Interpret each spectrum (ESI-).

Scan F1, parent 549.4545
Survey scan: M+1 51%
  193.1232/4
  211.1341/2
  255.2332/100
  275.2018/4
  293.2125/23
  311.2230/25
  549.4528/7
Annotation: Composition C34H61O5-; not identified further. Likely class: Fatty Acyls. Estimated probability 1.00. Observed at 10.4 min. Energy setting: 30.
Annotated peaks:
- m/z 549.4528 C34H61O5- precursor
- m/z 311.2230 C18H31O4-
- m/z 293.2125 C18H29O3-
- m/z 255.2332 C16H31O2-
- m/z 193.1232 C12H17O2-

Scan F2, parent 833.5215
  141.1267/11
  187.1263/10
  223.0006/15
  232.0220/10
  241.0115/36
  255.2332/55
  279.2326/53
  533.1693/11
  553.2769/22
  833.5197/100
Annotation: PI 16:0_18:2, C43H79O13P, [M-H]-; phosphatidylinositol by its class-specific fragments. Observed at 10.4 min. Energy setting: 30.
Annotated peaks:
- m/z 833.5197 C43H78O13P- precursor
- m/z 553.2769 C25H46O11P-
- m/z 279.2326 C18H31O2-
- m/z 255.2332 C16H31O2-
- m/z 241.0115 C6H10O8P-
- m/z 232.0220 C8H8O8-•
- m/z 223.0006 C6H8O7P-

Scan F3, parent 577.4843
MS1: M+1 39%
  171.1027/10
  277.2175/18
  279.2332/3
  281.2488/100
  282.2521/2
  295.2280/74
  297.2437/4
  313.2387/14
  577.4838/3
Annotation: Composition C36H65O5-; not identified further. Estimated probability 1.00. Observed at 10.4 min. Energy setting: 30.
Annotated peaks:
- m/z 577.4838 C36H65O5- precursor
- m/z 313.2387 C18H33O4-
- m/z 295.2280 C18H31O3-
- m/z 281.2488 C18H33O2-
- m/z 277.2175 C18H29O2-
- m/z 171.1027 C9H15O3-

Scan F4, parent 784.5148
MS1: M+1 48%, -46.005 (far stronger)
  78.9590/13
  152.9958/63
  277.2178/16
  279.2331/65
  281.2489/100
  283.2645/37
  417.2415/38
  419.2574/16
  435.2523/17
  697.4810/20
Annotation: Lipid: PS 18:1_18:2 (C42H76NO10P, [M-H]-). Chain lengths come from the fragments; sn-positions and double-bond positions are open. Observed at 10.4 min. Energy setting: 30.
Annotated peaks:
- m/z 697.4810 C39H70O8P- loss of C3H5NO2
- m/z 435.2523 C21H40O7P-
- m/z 419.2574 C21H40O6P-
- m/z 417.2415 C21H38O6P-
- m/z 283.2645 C18H35O2-
- m/z 281.2489 C18H33O2-
- m/z 279.2331 C18H31O2-
- m/z 277.2178 C18H29O2-
- m/z 152.9958 C3H6O5P-
- m/z 78.9590 O3P-

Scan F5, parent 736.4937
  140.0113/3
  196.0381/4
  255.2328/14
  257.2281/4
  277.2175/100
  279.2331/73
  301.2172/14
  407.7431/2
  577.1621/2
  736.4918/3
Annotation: phosphatidylethanolamine; PE 18:2_18:3; C41H72NO8P; [M-H]-. Observed at 10.4 min. Energy setting: 30.
Annotated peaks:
- m/z 736.4918 C41H71NO8P- precursor
- m/z 301.2172 C20H29O2-
- m/z 279.2331 C18H31O2-
- m/z 277.2175 C18H29O2-
- m/z 257.2281 C19H29-
- m/z 255.2328 C16H31O2-

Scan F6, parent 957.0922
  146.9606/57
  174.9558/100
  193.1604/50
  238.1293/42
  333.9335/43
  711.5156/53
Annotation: Not annotated. Observed at 10.4 min. Energy setting: 30.

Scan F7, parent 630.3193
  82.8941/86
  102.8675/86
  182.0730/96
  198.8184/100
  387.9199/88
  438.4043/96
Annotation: Unknown. Observed at 10.4 min. Energy setting: 30.

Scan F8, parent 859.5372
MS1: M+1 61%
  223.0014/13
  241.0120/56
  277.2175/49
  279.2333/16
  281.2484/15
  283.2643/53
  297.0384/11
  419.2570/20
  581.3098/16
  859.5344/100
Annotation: Lipid: PI 18:0_18:3 (C45H81O13P, [M-H]-). Observed at 10.5 min. Energy setting: 30.
Annotated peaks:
- m/z 859.5344 C45H80O13P- precursor
- m/z 581.3098 C27H50O11P-
- m/z 419.2570 C21H40O6P-
- m/z 297.0384 C9H14O9P-
- m/z 283.2643 C18H35O2-
- m/z 281.2484 C18H33O2-
- m/z 279.2333 C18H31O2-
- m/z 277.2175 C18H29O2-
- m/z 241.0120 C6H10O8P-
- m/z 223.0014 C6H8O7P-

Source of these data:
Source: Helicoverpa armigera
Instrument: Thermo Fusion Tribrid Orbitrap
Material: whole larvae
Method: negative mode
Treatment: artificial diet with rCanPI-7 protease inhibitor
Medium: artificial diet
Time: mid response (12-24 h)
Run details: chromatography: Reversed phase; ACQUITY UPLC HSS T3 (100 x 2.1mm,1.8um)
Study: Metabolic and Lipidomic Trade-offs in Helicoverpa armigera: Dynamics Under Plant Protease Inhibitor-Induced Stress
